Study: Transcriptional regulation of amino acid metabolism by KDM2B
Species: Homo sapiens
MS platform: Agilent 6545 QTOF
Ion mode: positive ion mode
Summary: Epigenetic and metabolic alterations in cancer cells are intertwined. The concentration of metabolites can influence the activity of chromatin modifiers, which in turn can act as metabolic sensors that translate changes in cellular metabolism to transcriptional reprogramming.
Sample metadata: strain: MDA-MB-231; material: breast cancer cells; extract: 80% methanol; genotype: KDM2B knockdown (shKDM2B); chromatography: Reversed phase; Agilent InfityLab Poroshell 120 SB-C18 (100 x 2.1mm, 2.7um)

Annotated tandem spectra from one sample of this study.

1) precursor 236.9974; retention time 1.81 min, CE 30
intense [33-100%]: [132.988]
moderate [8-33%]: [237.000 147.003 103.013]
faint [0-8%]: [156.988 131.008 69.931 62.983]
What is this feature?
No annotation.

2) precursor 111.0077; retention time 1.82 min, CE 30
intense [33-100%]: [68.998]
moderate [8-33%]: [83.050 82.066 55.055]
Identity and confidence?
The ion is C5H3O3+. May be an in-source fragment. (p = 0.97).
Peak formulas, by exact mass: 68.998 C3HO2+ (loss of C2H2O)

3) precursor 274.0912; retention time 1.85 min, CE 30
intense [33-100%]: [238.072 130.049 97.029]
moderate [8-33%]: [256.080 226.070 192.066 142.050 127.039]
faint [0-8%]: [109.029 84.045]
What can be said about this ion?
The ion is C11H16NO7+. Class: Carboxylic acids and derivatives. (p = 0.99).
Ranked candidates for C11H17NO8 [M+H-H2O]+: 0.12 N-Fructosyl pyroglutamate, O=C(O)C1CCC(=O)N1CC1(O)OC(CO)C(O)C1O; 0.07 O=C(O)C1CCC(=O)N1CC1(O)OCC(O)C(O)C1O; 0.04 O=C(CN1C(=O)CCC1C(=O)O)C(O)C(O)C(O)CO; 0.77 something else
Peak formulas, by exact mass: 84.045 C4H6NO+; 97.029 C5H5O2+; 109.029 C6H5O2+; 127.039 C6H7O3+; 130.049 C5H8NO3+; 142.050 C6H8NO3+; 192.066 C10H10NO3+ (loss of CH6O4); 238.072 C11H12NO5+ (loss of 2 H2O)

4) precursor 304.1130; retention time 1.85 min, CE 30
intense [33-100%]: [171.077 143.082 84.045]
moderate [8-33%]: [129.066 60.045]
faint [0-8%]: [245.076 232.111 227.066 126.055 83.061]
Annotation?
C11H18N3O7+; most likely C11H17N3O7 as [M+H]+. No structure assigned. Class: Carboxylic acids and derivatives. (p = 0.99).
Ranked candidates for C11H17N3O7 [M+H]+: 0.16 CC(=O)NC(CCC(N)=O)C(=O)NC(CC(=O)O)C(=O)O (in silico); 0.05 CC(=O)NC(=O)CCC(N)C(=O)NC(CC(=O)O)C(=O)O (in silico); 0.79 something else
Peak formulas, by exact mass: 60.045 C2H6NO+; 84.045 C4H6NO+; 126.055 C6H8NO2+; 129.066 C5H9N2O2+; 143.082 C6H11N2O2+; 171.077 C7H11N2O3+

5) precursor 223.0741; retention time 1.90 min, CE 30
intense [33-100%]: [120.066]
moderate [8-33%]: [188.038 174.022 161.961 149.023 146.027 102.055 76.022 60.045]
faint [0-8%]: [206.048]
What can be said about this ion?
C7H15N2O4S+; most likely C7H14N2O4S as [M+H]+. No structure assigned. Class: Carboxylic acids and derivatives. (p = 1.00).
Ranked candidates for C7H14N2O4S [M+H]+: 0.12 COC(=O)C(CO)NC(=O)C(N)CS (in silico); 0.06 Cys-Thr, CC(O)C(NC(=O)C(N)CS)C(=O)O; 0.82 something else
Peak formulas, by exact mass: 60.045 C2H6NO+; 76.022 C2H6NS+; 102.055 C4H8NO2+; 120.066 C4H10NO3+; 146.027 C5H8NO2S+ (loss of C2H7NO2); 174.022 C6H8NO3S+ (loss of CH7NO); 188.038 C7H10NO3S+ (loss of H2O + NH3); 206.048 C7H12NO4S+ (loss of NH3)

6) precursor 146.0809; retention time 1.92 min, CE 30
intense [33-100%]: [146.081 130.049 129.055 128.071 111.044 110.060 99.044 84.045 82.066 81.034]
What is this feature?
The ion is C6H12NO3+. (p = 0.95).
Peak formulas, by exact mass: 81.034 C5H5O+ (loss of CH7NO2); 82.066 C5H8N+ (loss of CH2O2 + H2O); 84.045 C4H6NO+ (loss of C2H6O2); 99.044 C5H7O2+ (loss of CH5NO); 110.060 C6H8NO+ (loss of 2 H2O); 111.044 C6H7O2+ (loss of H2O + NH3); 128.071 C6H10NO2+ (loss of H2O); 129.055 C6H9O3+ (loss of NH3); 130.049 C5H8NO3+ (loss of CH4); 146.081 precursor

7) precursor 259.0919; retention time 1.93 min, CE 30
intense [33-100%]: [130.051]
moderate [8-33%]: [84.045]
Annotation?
The ion is C10H15N2O6+. Class: Carboxylic acids and derivatives. (p = 1.00).
Peak formulas, by exact mass: 84.045 C4H6NO+; 130.051 C5H8NO3+

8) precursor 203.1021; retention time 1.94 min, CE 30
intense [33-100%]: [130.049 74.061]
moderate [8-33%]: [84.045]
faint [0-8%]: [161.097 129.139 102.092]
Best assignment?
The ion is C8H15N2O4+. Class: Carboxylic acids and derivatives. (p = 0.99).
Peak formulas, by exact mass: 74.061 C3H8NO+; 84.045 C4H6NO+; 102.092 C5H12NO+; 130.049 C5H8NO3+ (loss of C3H7NO)

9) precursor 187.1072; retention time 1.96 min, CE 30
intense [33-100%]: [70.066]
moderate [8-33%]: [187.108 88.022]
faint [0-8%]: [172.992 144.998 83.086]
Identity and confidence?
The ion is C8H15N2O3+. Another ion of the same compound would help confirm this. (p = 0.93).
Peak formulas, by exact mass: 70.066 C4H8N+; 187.108 precursor

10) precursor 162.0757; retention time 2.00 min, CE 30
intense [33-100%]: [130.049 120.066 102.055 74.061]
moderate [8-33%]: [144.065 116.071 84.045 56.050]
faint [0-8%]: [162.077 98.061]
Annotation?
C6H12NO4+; most likely C6H11NO4 as [M+H]+. No structure assigned. Class: Carboxylic acids and derivatives. (p = 0.97).
Ranked candidates for C6H11NO4 [M+H]+: 0.34 N-acetyl-threonine, CC(=O)NC(C(=O)O)C(C)O; 0.66 something else
Peak formulas, by exact mass: 56.050 C3H6N+; 74.061 C3H8NO+ (loss of C3H4O3); 84.045 C4H6NO+ (loss of C2H6O3); 98.061 C5H8NO+ (loss of CH2O2 + H2O); 102.055 C4H8NO2+ (loss of C2H4O2); 116.071 C5H10NO2+ (loss of CH2O2); 120.066 C4H10NO3+ (loss of C2H2O); 130.049 C5H8NO3+ (loss of CH4O); 144.065 C6H10NO3+ (loss of H2O); 162.077 precursor

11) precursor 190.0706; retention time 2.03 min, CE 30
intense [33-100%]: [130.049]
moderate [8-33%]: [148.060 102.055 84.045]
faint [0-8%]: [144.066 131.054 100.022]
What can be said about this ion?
The ion is C7H12NO5+. Class: Carboxylic acids and derivatives. Another ion of the same compound would help confirm this. (p = 0.98).
Peak formulas, by exact mass: 84.045 C4H6NO+; 102.055 C4H8NO2+ (loss of C3H4O3); 130.049 C5H8NO3+ (loss of C2H4O2); 144.066 C6H10NO3+ (loss of CH2O2)

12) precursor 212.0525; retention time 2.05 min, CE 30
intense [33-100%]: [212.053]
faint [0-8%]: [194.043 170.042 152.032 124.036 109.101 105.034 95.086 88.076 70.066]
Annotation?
The ion is C7H11NNaO5+. Class: Carboxylic acids and derivatives. (p = 1.00).
Peak formulas, by exact mass: 70.066 C4H8N+; 88.076 C4H10NO+; 105.034 C7H5O+; 124.036 C4H7NNaO2+ (loss of C3H4O3); 152.032 C5H7NNaO3+ (loss of C2H4O2); 194.043 C7H9NNaO4+ (loss of H2O); 212.053 precursor

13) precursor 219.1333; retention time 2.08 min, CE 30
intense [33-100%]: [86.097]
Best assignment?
C9H19N2O4+; most likely C9H18N2O4 as [M+H]+. No structure assigned. Class: Carboxylic acids and derivatives. (p = 1.00).
Ranked candidates for C9H18N2O4 [M+H]+: 0.17 isoleucylserine, CCC(C)C(N)C(=O)NC(CO)C(=O)O; 0.83 something else
Peak formulas, by exact mass: 86.097 C5H12N+

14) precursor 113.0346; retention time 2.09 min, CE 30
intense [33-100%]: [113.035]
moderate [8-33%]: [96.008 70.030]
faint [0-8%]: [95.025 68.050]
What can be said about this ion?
The ion is C4H5N2O2+. Class: Diazines. (p = 1.00).
Peak formulas, by exact mass: 70.030 C3H4NO+ (loss of HNCO); 95.025 C4H3N2O+ (loss of H2O); 96.008 C4H2NO2+ (loss of NH3); 113.035 precursor

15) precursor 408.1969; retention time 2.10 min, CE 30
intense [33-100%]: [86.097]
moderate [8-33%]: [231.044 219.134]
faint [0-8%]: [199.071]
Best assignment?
Unknown.

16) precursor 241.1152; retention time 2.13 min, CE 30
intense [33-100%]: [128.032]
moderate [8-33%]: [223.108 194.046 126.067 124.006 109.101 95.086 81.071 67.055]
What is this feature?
C9H18N2NaO4+; most likely C9H18N2O4 as [M+Na]+. No structure assigned. Class: Carboxylic acids and derivatives. Another ion of the same compound would help confirm this. (p = 0.93).
Peak formulas, by exact mass: 67.055 C5H7+; 81.071 C6H9+; 95.086 C7H11+; 109.101 C8H13+; 128.032 C3H7NNaO3+

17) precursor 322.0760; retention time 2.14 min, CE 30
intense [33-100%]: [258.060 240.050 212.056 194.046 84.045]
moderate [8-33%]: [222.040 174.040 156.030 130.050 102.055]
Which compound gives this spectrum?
C11H16NO10+; most likely C11H15NO10 as [M+H]+. No structure assigned. Class: Carboxylic acids and derivatives. (p = 0.99).
Ranked candidates for C11H15NO10 [M+H]+: 0.30 O=C(O)CCC(NC(=O)CC(O)(CC(=O)O)C(=O)O)C(=O)O; 0.23 O=C(O)CCC(NC(=O)C(O)(CC(=O)O)CC(=O)O)C(=O)O; 0.05 NC(CCC(=O)O)C(=O)OC(CC(=O)O)(CC(=O)O)C(=O)O; 0.42 something else
Peak formulas, by exact mass: 84.045 C4H6NO+; 102.055 C4H8NO2+; 130.050 C5H8NO3+; 156.030 C6H6NO4+; 174.040 C6H8NO5+; 194.046 C9H8NO4+; 212.056 C9H10NO5+; 222.040 C10H8NO5+

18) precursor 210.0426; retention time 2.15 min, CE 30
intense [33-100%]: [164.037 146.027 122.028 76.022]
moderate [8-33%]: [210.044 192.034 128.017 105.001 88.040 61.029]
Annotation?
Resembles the [M+H]+ spectrum of N-acetyl-l-cysteine (CC(=O)NC(CS)C(=O)O, m/z 164.0376); the precursor differs by +CH2O2. So [M+H]+ of C6H11NO5S. The formula is firmer than the structure.
Peak formulas, by exact mass: 76.022 C2H6NS+; 88.040 C3H6NO2+; 105.001 C3H5O2S+; 122.028 C3H8NO2S+ (loss of C3H4O3); 146.027 C5H8NO2S+ (loss of CH2O2 + H2O); 164.037 C5H10NO3S+ (loss of CH2O2); 192.034 C6H10NO4S+ (loss of H2O); 210.044 precursor

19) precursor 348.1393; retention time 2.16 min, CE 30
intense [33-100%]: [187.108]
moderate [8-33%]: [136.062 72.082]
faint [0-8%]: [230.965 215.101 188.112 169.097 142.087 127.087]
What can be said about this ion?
C13H22N3O8+; most likely C13H21N3O8 as [M+H]+. No structure assigned. Class: Polypeptides. (p = 0.99).
Ranked candidates for C13H21N3O8 [M+H]+: 0.44 Asp-Val-Asp, CC(C)C(NC(=O)C(N)CC(=O)O)C(=O)NC(CC(=O)O)C(=O)O; 0.56 something else
Peak formulas, by exact mass: 72.082 C4H10N+; 127.087 C6H11N2O+; 169.097 C8H13N2O2+; 187.108 C8H15N2O3+

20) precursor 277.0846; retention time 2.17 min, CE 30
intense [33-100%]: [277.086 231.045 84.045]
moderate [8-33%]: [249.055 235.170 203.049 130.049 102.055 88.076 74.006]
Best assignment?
The ion is C10H17N2O5S+. Another ion of the same compound would help confirm this. (p = 0.92).
Peak formulas, by exact mass: 74.006 C2H4NS+; 84.045 C4H6NO+; 88.076 C4H10NO+; 102.055 C4H8NO2+; 130.049 C5H8NO3+; 203.049 C7H11N2O3S+ (loss of C3H6O2); 231.045 C8H11N2O4S+ (loss of C2H6O); 249.055 C8H13N2O5S+ (loss of C2H4); 277.086 precursor

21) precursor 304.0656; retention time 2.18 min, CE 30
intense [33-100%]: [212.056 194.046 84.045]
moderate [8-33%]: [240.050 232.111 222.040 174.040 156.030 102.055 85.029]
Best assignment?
The ion is C11H14NO9+. Class: Carboxylic acids and derivatives. (p = 1.00).
Ranked candidates: 0.17 O=C(O)CCC(C(=O)O)N1C(=O)CC(O)(CC(=O)O)C1=O as [M+H]+; 0.07 O=C(O)CCC(NC(=O)CC(O)(CC(=O)O)C(=O)O)C(=O)O as [M+H-H2O]+; 0.76 something else
Peak formulas, by exact mass: 84.045 C4H6NO+; 85.029 C4H5O2+; 102.055 C4H8NO2+; 156.030 C6H6NO4+; 174.040 C6H8NO5+; 194.046 C9H8NO4+; 212.056 C9H10NO5+ (loss of C2H4O4); 222.040 C10H8NO5+ (loss of CH6O4)

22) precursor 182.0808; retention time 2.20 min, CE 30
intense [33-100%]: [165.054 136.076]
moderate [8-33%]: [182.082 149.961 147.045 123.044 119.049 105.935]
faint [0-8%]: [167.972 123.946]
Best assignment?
Best structure, with high confidence: Tyrosine, NC(Cc1ccc(O)cc1)C(=O)O (C9H11NO3, [M+H]+). Class: Carboxylic acids and derivatives. (p = 1.00).
Ranked candidates for C9H11NO3 [M+H]+: 1.00 Tyrosine, NC(Cc1ccc(O)cc1)C(=O)O; 0.00 something else
Peak formulas, by exact mass: 119.049 C8H7O+ (loss of CH5NO2); 123.044 C7H7O2+ (loss of C2H5NO); 136.076 C8H10NO+ tyrosine immonium; 147.045 C9H7O2+ (loss of H2O + NH3); 165.054 C9H9O3+ (loss of NH3); 182.082 precursor

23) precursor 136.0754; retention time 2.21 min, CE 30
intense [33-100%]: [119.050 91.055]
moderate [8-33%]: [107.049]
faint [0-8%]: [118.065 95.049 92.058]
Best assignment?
The ion is C8H10NO+. May be an in-source fragment. (p = 1.00).
Peak formulas, by exact mass: 91.055 C7H7+ (loss of CH3NO); 107.049 C7H7O+ (loss of CH3N); 118.065 C8H8N+ (loss of H2O); 119.050 C8H7O+ (loss of NH3)

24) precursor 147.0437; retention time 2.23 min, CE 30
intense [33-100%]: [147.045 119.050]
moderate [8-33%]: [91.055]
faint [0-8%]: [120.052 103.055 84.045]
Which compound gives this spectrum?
The ion is C9H7O2+. May be an in-source fragment. (p = 1.00).
Peak formulas, by exact mass: 91.055 C7H7+ (loss of C2O2); 103.055 C8H7+ (loss of CO2); 119.050 C8H7O+ (loss of CO); 147.045 precursor

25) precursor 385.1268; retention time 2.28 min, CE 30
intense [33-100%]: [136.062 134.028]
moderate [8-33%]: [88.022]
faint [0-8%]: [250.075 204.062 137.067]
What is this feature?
Putatively S-adenosylhomocysteine (C14H20N6O5S, [M+H]+): Nc1ncnc2c1ncn2C1OC(CSCCC(N)C(=O)O)C(O)C1O. Class: 5-deoxyribonucleosides.
Peak formulas, by exact mass: 88.022 C3H6NS+; 134.028 C4H8NO2S+; 136.062 C5H6N5+ protonated adenine; 250.075 C9H16NO5S+

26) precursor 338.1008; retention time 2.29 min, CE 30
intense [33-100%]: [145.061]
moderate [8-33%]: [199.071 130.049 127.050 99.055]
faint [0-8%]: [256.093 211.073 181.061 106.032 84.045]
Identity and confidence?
C11H20N3O7S+; most likely C11H19N3O7S as [M+H]+. No structure assigned. Class: Carboxylic acids and derivatives. (p = 1.00).
Peak formulas, by exact mass: 99.055 C4H7N2O+; 106.032 C3H8NOS+; 127.050 C5H7N2O2+; 130.049 C5H8NO3+; 145.061 C5H9N2O3+; 181.061 C8H9N2O3+; 199.071 C8H11N2O4+; 211.073 C9H11N2O4+

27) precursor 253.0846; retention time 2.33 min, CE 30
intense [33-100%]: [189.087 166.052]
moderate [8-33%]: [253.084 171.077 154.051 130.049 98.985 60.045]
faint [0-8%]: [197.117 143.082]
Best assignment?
C8H17N2O5S+; most likely C8H16N2O5S as [M+H]+. No structure assigned. Class: Carboxylic acids and derivatives. (p = 0.98).
Peak formulas, by exact mass: 60.045 C2H6NO+; 130.049 C5H8NO3+; 143.082 C6H11N2O2+; 154.051 C7H8NO3+ (loss of CH9NO2S); 171.077 C7H11N2O3+ (loss of CH6O2S); 189.087 C7H13N2O4+ (loss of CH4OS); 253.084 precursor

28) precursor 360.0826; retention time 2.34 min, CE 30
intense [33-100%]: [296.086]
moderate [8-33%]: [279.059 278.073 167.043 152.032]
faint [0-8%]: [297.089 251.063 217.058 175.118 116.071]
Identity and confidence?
C11H19N3NaO7S+; most likely C11H19N3O7S as [M+Na]+. No structure assigned. Class: Carboxylic acids and derivatives. (p = 0.94).
Ranked candidates for C11H19N3O7S [M+Na]+: 0.17 CS(=O)CC(NC(=O)CCC(N)C(=O)O)C(=O)NCC(=O)O; 0.83 something else
Peak formulas, by exact mass: 116.071 C5H10NO2+; 152.032 C5H7NNaO3+; 167.043 C5H8N2NaO3+; 296.086 C10H15N3NaO6+ (loss of CH4OS)

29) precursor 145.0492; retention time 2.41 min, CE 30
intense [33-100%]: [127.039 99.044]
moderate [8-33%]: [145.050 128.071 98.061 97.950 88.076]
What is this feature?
The ion is C6H9O4+. May be an in-source fragment. (p = 0.99).
Peak formulas, by exact mass: 99.044 C5H7O2+ (loss of CH2O2); 127.039 C6H7O3+ (loss of H2O); 145.050 precursor

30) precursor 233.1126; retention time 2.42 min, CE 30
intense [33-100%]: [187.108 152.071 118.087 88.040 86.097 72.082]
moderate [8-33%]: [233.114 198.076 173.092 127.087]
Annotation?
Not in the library, but it fragments like aspartylleucine (CC(C)CC(NC(=O)C(N)CC(=O)O)C(=O)O) offset by -14.0157 = -CH2. That gives C9H16N2O5 ([M+H]+). Reads as one CH2 fewer (demethylated form or lower homolog). Treat the relationship as a lead only.
Peak formulas, by exact mass: 72.082 C4H10N+; 86.097 C5H12N+; 88.040 C3H6NO2+; 118.087 C5H12NO2+; 127.087 C6H11N2O+; 152.071 C8H10NO2+ (loss of CH7NO3); 187.108 C8H15N2O3+ (loss of CH2O2); 198.076 C9H12NO4+ (loss of H2O + NH3); 233.114 precursor
